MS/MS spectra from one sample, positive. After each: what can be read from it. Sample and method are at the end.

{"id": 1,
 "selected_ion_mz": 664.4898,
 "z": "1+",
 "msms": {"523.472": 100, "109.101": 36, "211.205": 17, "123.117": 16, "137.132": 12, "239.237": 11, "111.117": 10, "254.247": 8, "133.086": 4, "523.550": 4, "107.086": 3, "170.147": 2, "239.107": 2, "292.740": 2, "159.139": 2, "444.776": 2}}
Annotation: [M+H]+ of PE 30:0, C35H70NO8P (rule-based lipid annotation). It comes off at 7.4 min.
Annotated peaks: m/z 523.472 C33H63O4+ loss of C2H8NO4P; m/z 254.247 C16H32NO+; m/z 239.237 C16H31O+; m/z 211.205 C14H27O+; m/z 137.132 C10H17+; m/z 123.117 C9H15+; m/z 111.117 C8H15+; m/z 109.101 C8H13+

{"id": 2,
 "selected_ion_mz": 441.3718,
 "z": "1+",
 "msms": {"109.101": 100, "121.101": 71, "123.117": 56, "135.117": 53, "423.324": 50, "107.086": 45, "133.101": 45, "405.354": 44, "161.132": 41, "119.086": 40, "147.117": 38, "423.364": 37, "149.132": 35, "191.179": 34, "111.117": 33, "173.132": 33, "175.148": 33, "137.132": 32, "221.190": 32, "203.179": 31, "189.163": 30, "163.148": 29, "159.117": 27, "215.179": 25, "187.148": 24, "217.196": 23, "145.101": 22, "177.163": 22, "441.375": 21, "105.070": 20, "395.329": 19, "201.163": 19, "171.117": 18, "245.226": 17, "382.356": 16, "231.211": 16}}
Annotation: Tentative: 22-Hydoxy-2-hopen-1-one (C30H48O2, [M+H]+), C1CC(C(C)(C)O)C2CCC3(C)C(CCC4C5(C)C(=O)C=CC(C)(C)C5CCC43C)C12C, or a close isomer. It comes off at 6.9 min.
Annotated peaks: m/z 441.375 C30H49O2+ precursor; m/z 423.364 C30H47O+ loss of H2O; m/z 405.354 C30H45+ loss of 2 H2O; m/z 231.211 C17H27+; m/z 217.196 C16H25+; m/z 215.179 C16H23+; m/z 203.179 C15H23+; m/z 201.163 C15H21+; m/z 191.179 C14H23+; m/z 189.163 C14H21+; m/z 187.148 C14H19+; m/z 177.163 C13H21+; m/z 175.148 C13H19+; m/z 173.132 C13H17+; m/z 171.117 C13H15+; m/z 163.148 C12H19+; m/z 161.132 C12H17+; m/z 159.117 C12H15+; m/z 149.132 C11H17+; m/z 147.117 C11H15+; m/z 145.101 C11H13+; m/z 137.132 C10H17+; m/z 135.117 C10H15+; m/z 133.101 C10H13+; m/z 123.117 C9H15+; m/z 119.086 C9H11+; m/z 109.101 C8H13+; m/z 107.086 C8H11+; m/z 105.070 C8H9+

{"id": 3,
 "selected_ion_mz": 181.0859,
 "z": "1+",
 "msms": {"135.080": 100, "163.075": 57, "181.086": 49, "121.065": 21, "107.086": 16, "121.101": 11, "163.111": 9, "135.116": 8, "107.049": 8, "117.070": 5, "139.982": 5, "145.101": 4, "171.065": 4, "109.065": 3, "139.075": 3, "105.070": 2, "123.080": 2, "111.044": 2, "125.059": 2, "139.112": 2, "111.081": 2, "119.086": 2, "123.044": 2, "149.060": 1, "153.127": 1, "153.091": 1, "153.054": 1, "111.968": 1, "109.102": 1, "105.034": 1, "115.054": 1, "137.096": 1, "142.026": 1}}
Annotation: [M+H]+ of C10H12O3. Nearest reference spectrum 1-acetyl-2,4-dimethoxybenzene, COc1ccc(C(C)=O)c(OC)c1; the fit is partial, so an isomer is as likely. It comes off at 3.3 min.
Annotated peaks: m/z 181.086 C10H13O3+ precursor; m/z 163.075 C10H11O2+ loss of H2O; m/z 139.075 C8H11O2+ loss of C2H2O; m/z 135.080 C9H11O+ loss of CH2O2; m/z 121.065 C8H9O+ loss of C2H4O2; m/z 107.049 C7H7O+ loss of C3H6O2; m/z 105.070 C8H9+ loss of C2H4O3

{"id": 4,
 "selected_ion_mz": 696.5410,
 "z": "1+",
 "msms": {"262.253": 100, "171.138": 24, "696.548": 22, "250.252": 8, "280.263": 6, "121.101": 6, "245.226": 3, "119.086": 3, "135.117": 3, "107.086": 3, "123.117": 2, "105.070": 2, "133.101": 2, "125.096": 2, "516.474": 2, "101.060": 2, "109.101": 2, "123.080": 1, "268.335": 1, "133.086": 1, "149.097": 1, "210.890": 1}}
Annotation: Lipid HexCer 18:2;O2/16:1 (C40H73NO8, [M+H]+), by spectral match. It comes off at 7.9 min.
Annotated peaks: m/z 696.548 C40H74NO8+ precursor; m/z 280.263 C18H34NO+; m/z 262.253 C18H32N+; m/z 250.252 C17H32N+; m/z 245.226 C18H29+; m/z 135.117 C10H15+; m/z 133.101 C10H13+; m/z 123.117 C9H15+; m/z 119.086 C9H11+; m/z 109.101 C8H13+; m/z 107.086 C8H11+; m/z 105.070 C8H9+

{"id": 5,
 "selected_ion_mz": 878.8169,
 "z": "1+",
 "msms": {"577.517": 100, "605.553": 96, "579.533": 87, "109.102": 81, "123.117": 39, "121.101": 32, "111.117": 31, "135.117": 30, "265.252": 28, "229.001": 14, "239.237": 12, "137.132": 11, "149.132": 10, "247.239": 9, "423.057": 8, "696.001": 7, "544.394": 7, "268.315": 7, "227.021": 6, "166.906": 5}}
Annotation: [M+NH4]+ of TG 52:1, C55H104O6 (rule-based lipid annotation). It comes off at 11.1 min.
Annotated peaks: m/z 605.553 C39H73O4+; m/z 579.533 C37H71O4+; m/z 577.517 C37H69O4+; m/z 265.252 C18H33O+; m/z 239.237 C16H31O+; m/z 149.132 C11H17+; m/z 137.132 C10H17+; m/z 135.117 C10H15+; m/z 123.117 C9H15+; m/z 111.117 C8H15+; m/z 109.102 C8H13+

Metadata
The study covers: Homo sapiens, Felis catus
Instrument: qExactive
Method: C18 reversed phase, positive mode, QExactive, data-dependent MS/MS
Extract: 70% methanol swab extract
Title: Fermentation Festival Samples GNPS
Tags: Fermentation
